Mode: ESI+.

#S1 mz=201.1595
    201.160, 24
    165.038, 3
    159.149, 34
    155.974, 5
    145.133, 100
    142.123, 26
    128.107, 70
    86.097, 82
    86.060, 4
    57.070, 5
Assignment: Peaks explained: 159.149 C8H19N2O+, 145.133 C7H17N2O+, 128.107 C7H14NO+, 86.097 C5H12N+. [M+H]+ of C10H20N2O2; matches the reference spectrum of CCC(=O)NCCCCCNC(C)=O. Eluted at 1.2 min.

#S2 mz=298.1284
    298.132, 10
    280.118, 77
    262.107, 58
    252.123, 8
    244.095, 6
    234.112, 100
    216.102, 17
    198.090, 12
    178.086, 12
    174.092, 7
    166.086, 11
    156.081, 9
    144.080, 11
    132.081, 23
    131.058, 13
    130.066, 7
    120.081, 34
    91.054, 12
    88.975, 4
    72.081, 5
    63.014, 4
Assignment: Fragments: 280.118 C14H18NO5+, 262.107 C14H16NO4+, 234.112 C13H16NO3+, 120.081 C8H10N+. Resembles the [M+H]+ spectrum of a known compound (O=CC(NC(Cc1ccccc1)C(=O)O)C(O)C(O)C(O)CO, m/z 328.1391); the precursor differs by -CH2O. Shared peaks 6, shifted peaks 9. So [M+H]+ of C14H19NO6. The scaffold is a hypothesis. Eluted at 0.5 min.

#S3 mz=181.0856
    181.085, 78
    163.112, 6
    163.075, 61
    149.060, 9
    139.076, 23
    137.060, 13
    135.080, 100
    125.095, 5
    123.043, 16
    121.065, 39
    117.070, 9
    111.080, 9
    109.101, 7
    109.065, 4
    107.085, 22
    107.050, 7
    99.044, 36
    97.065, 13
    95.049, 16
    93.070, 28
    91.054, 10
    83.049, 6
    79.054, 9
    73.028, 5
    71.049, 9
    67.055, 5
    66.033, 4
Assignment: Main product ions: 163.075 C10H11O2+, 139.076 C8H11O2+, 135.080 C9H11O+, 121.065 C8H9O+, 107.085 C8H11+, 93.070 C7H9+. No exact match. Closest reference: 3,4-dihydroxyphenylglycol, OCC(O)c1ccc(O)c(O)c1 ([M+H-H2O]+ 153.0546), shifted by +28.0313 (+C2H4). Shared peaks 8, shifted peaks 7. Ion formula C10H13O3+. Treat the relationship as a lead only. Eluted at 0.6 min.

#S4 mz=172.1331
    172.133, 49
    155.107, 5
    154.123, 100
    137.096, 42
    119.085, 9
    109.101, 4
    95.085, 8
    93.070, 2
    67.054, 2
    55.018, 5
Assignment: Assigned ions: 154.123 C9H16NO+, 137.096 C9H13O+, 119.085 C9H11+. gabapentin, C9H17NO2, [M+H]+, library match (level 2). SMILES NCC1(CC(=O)O)CCCCC1. Eluted at 1.0 min.

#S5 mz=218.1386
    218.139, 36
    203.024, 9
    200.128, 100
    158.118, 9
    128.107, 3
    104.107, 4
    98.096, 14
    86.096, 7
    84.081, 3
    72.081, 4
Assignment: Peaks explained: 200.128 C10H18NO3+, 98.096 C6H12N+. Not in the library, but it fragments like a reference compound (CCCCNC(C=O)C(O)C(O)C(O)CO) offset by -18.0106 = -H2O. 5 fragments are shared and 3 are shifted. That gives C10H20NO4+. The link is tentative. Eluted at 0.4 min.

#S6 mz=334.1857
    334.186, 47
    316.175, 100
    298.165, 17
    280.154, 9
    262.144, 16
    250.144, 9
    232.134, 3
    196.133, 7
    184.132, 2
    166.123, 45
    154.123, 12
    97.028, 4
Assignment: Ion C15H28NO7+, likely [M+H]+ of C15H27NO7; structure open. Confidence 0.92. Eluted at 1.2 min.

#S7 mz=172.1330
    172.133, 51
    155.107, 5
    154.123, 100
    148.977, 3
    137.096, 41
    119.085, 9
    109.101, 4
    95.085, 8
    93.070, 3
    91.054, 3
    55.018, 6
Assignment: Fragments: 154.123 C9H16NO+, 137.096 C9H13O+. C9H17NO2, seen as [M+H]+. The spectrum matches gabapentin, NCC1(CC(=O)O)CCCCC1 (MSI level 2). Eluted at 1.3 min.

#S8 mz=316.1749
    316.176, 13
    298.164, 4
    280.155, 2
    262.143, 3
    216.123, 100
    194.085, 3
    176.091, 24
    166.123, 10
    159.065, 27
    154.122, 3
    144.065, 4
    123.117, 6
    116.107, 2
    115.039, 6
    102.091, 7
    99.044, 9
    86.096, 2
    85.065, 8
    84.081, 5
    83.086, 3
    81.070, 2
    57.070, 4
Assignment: Assigned ions: 216.123 C10H18NO4+, 176.091 C7H14NO4+, 159.065 C7H11O4+. Ion C15H26NO6+; neutral C15H25NO6, RDBE 4; structure open. Eluted at 1.3 min.

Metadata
Source given for the study: environmental samples
Acquired on: Q Exactive
Method: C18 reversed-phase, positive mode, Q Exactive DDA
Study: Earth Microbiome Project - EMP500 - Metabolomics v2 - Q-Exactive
